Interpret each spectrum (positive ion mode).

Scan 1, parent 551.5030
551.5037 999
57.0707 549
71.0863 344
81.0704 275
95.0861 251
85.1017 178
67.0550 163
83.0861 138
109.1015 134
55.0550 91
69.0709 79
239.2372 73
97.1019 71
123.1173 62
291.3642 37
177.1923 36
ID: The ion is C35H67O4+. (p = 1.00). Elutes at 0.1 min.

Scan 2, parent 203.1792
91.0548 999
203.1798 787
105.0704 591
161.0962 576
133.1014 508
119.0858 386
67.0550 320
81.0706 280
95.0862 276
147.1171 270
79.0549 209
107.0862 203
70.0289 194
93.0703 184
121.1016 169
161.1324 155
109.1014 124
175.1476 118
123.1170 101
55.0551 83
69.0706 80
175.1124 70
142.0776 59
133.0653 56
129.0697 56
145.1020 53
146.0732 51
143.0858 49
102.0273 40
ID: The ion is C15H23+. (p = 1.00). Elutes at 0.1 min.

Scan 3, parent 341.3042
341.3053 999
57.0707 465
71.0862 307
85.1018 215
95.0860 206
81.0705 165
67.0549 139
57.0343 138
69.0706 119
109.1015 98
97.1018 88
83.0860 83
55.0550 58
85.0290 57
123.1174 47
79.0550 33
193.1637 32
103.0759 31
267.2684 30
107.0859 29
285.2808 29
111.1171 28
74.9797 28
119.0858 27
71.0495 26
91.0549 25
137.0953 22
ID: Lipid MG 18:0 (C21H42O4, [M+H-H2O]+); chains and positions are not fixed. (p = 0.91). Elutes at 0.1 min.

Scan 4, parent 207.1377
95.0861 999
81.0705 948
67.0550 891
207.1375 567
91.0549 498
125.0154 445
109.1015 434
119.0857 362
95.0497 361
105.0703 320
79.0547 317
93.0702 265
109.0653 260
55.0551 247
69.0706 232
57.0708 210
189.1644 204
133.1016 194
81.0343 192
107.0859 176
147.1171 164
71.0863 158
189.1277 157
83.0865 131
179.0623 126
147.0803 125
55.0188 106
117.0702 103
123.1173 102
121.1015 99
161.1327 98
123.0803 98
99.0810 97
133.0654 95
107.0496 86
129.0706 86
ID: The ion is C13H19O2+. (p = 1.00). Elutes at 0.1 min.

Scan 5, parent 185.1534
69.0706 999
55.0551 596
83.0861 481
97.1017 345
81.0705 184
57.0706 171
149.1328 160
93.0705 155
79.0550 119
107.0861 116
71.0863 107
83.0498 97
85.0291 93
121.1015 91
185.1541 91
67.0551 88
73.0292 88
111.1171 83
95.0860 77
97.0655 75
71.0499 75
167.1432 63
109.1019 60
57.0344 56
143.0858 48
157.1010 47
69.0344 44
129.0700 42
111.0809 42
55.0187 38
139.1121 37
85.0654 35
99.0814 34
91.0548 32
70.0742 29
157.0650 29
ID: Fragments: 97.1017 C7H13+, 83.0861 C6H11+, 81.0705 C6H9+, 69.0706 C5H9+, 57.0706 C4H9+, 55.0551 C4H7+. Ion C11H21O2+, likely [M+H]+ of C11H20O2; structure open. (p = 0.83). Elutes at 0.1 min.
Structure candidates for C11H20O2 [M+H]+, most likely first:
  3,7-dimethyloct-6-en-1-yl formate, CC(C)=CCCC(C)CCOC=O: 14%
  none of these: 86%

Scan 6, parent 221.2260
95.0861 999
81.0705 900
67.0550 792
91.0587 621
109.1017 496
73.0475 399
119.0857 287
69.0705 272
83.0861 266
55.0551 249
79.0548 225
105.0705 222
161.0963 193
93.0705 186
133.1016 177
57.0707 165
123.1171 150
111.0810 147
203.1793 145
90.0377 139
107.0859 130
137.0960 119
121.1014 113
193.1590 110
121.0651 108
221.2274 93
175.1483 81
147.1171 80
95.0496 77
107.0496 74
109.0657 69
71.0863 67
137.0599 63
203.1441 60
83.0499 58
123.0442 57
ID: The ion is C16H29+. (p = 1.00). Elutes at 0.1 min.

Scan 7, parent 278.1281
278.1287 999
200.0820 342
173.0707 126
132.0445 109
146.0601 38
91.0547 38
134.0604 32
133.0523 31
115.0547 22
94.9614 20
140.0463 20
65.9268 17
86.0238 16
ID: Fragments: 200.0820 C11H10N3O+, 173.0707 C10H9N2O+, 146.0601 C9H8NO+, 134.0604 C8H8NO+, 132.0445 C8H6NO+, 91.0547 C7H7+. [M+H]+ of C17H15N3O: Coelenteramine, Nc1ncc(-c2ccc(O)cc2)nc1Cc1ccccc1, or an isomer much like it. (p = 0.97). Elutes at 0.1 min.
Structure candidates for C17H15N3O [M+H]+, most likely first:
  Coelenteramine, Nc1ncc(-c2ccc(O)cc2)nc1Cc1ccccc1: 48%
  none of these: 52%

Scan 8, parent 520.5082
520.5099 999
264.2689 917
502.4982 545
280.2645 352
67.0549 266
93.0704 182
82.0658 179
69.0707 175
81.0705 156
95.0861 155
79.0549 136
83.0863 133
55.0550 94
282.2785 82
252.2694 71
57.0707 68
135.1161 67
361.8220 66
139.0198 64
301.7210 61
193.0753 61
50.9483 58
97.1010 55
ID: Cer 18:1;O2/16:0, C34H67NO3, [M+H-H2O]+; ceramide by its class-specific fragments. Double-bond positions are not determined. Elutes at 0.1 min.

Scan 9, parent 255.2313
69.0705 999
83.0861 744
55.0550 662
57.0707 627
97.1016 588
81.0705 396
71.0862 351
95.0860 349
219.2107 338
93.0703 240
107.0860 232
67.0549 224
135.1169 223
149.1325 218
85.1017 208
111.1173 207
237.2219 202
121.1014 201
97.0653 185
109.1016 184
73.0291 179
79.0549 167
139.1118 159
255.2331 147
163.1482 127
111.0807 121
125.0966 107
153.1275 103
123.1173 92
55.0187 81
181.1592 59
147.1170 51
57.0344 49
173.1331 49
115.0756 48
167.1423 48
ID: Main product ions: 83.0861 C6H11+, 69.0705 C5H9+, 57.0707 C4H9+, 55.0550 C4H7+. The ion is C16H31O2+. (p = 1.00). Elutes at 0.1 min.

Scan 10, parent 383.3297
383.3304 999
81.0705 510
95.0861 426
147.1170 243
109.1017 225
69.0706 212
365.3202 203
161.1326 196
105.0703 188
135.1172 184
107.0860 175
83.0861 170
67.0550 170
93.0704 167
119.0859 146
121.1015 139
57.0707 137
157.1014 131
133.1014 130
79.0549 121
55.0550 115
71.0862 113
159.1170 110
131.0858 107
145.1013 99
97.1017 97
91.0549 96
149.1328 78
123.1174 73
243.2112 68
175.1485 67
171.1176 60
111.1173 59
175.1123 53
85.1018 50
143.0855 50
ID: Fragment formulas: 147.1170 C11H15+, 95.0861 C7H11+, 81.0705 C6H9+. The ion is C27H43O+. (p = 1.00). Elutes at 0.2 min.

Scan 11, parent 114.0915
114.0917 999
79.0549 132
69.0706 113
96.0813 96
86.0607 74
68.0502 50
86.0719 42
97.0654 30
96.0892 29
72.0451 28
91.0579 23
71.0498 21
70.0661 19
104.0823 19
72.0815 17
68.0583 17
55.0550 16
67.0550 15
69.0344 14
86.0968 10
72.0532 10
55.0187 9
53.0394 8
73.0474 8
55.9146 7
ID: The ion is C6H12NO+. (p = 1.00). Elutes at 0.2 min.

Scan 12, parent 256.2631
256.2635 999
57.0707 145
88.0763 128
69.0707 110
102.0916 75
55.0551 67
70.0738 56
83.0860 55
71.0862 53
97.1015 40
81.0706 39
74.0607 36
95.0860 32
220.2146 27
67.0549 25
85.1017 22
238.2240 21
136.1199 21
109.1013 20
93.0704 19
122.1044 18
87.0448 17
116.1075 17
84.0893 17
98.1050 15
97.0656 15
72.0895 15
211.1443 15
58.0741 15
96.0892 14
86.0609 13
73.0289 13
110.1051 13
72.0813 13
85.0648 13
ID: C16H33NO, [M+H]+: Palmitamide or an isomer (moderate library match). C(C)CCCCCCCCCCCCCC(N)=O Shorthand FA 16:0 amide. Chain isomers are possible. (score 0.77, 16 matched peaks). Elutes at 0.2 min.

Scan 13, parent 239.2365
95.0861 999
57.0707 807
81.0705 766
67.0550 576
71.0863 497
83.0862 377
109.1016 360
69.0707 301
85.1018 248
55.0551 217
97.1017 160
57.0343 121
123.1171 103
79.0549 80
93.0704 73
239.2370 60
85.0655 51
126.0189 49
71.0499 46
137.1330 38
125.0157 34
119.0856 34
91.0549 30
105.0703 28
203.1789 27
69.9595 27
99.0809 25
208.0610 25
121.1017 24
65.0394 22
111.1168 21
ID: The ion is C16H31O+. (p = 1.00). Elutes at 0.2 min.

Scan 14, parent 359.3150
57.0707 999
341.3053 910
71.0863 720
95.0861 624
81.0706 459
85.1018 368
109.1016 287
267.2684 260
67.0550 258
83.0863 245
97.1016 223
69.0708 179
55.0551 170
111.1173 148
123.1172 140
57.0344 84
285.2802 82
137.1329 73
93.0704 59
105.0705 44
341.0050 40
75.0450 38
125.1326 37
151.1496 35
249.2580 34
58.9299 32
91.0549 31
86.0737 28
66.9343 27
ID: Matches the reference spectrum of MG 18:0: C21H42O4, ion [M+H]+. The spectrum gives chain length, not branching or attachment site. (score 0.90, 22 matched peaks). Elutes at 0.2 min.

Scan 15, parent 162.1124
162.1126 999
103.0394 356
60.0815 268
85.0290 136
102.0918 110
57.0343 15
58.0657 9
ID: Fragment formulas: 103.0394 C4H7O3+, 85.0290 C4H5O2+, 60.0815 C3H10N+. The ion is C7H16NO3+. (p = 1.00). Elutes at 0.3 min.

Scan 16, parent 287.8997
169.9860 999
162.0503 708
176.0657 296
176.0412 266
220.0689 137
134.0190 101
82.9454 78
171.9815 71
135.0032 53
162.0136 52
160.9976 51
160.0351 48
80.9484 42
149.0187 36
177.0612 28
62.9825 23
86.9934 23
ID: Unassigned. Elutes at 0.3 min.

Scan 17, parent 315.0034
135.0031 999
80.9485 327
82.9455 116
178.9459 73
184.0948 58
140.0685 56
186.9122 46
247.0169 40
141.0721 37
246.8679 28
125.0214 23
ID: Not annotated. Elutes at 0.3 min.

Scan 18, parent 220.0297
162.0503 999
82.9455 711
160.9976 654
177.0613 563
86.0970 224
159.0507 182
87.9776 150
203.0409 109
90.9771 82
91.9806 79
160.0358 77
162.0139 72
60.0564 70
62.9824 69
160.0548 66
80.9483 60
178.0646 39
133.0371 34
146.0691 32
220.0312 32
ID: Unassigned. Elutes at 0.3 min.

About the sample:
Sample origin: Mus musculus
MS platform: Q Exactive Plus
Study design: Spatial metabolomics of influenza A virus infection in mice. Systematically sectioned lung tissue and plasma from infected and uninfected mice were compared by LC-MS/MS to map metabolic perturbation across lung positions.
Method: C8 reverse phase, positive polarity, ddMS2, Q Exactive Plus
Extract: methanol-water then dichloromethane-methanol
Material: plasma
Latitude and longitude as deposited: 35.19 N, 97.44 W
Health: influenza
Treatment: influenza A virus infection
Data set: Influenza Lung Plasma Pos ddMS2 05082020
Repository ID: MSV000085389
